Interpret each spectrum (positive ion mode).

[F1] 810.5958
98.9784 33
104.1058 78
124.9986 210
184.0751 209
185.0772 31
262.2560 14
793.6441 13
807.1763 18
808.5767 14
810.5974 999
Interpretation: [M+H]+ of PC 38:4, C46H84NO8P. Confidence 0.96. It comes off at 10.8 min.
Peak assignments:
- 104.1058 C5H14NO+
- 184.0751 C12H10NO+
- 810.5974 C46H85NO8P+ (precursor)

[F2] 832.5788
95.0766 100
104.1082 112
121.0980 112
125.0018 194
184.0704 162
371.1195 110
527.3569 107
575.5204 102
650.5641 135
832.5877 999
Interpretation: Level 3: PC 40:7 | C48H82NO8P | [M+H]+. It comes off at 10.7 min.

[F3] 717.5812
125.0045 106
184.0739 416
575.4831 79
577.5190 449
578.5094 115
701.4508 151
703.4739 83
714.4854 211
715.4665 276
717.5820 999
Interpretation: SM 35:1;O2, C40H81N2O6P, [M+H]+; sphingomyelin by its class-specific fragments. Only the total of carbons and double bonds is known. It comes off at 11.4 min.

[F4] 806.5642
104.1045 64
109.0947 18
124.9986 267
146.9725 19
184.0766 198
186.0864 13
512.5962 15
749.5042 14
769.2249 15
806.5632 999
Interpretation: Ion formula C46H81NO8P+; adduct and structure open. Class: Glycerophospholipids. Confidence 0.97. It comes off at 9.9 min.
Peak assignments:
- 749.5042 C43H74O8P+
- 806.5632 C46H81NO8P+ (precursor)

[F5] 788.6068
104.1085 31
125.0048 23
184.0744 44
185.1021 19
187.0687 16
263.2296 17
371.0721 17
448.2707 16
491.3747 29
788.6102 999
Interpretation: Level 3: PC 36:1 | C44H86NO8P | [M+H]+. It comes off at 12.0 min.
Peak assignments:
- 184.0744 C12H10NO+
- 788.6102 C44H87NO8P+ (precursor)

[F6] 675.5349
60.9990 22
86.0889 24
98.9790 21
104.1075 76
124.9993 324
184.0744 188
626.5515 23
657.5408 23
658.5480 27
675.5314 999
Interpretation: SM 32:1;O2, C37H75N2O6P, [M+H]+; sphingomyelin by its class-specific fragments. It comes off at 9.5 min.
Peak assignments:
- 104.1075 C5H14NO+
- 184.0744 C12H10NO+

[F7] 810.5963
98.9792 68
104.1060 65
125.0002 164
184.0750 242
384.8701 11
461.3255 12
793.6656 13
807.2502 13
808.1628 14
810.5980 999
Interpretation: [M+H]+ of PC 38:4, C46H84NO8P. Confidence 0.96. It comes off at 11.4 min.
Peak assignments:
- 104.1060 C5H14NO+
- 184.0750 C12H10NO+
- 461.3255 C28H45O5+
- 810.5980 C46H85NO8P+ (precursor)

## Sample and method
Organism: Homo sapiens
Mass spectrometer: micrOTOF-Q II
Study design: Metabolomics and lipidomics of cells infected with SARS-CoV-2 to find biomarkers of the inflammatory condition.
Method: HPLC-MS, micrOTOF-Q II
Data set: Study on the metabolomics and lipidomics approach of cells infected by SARS-CoV-2 virus (Brazil)
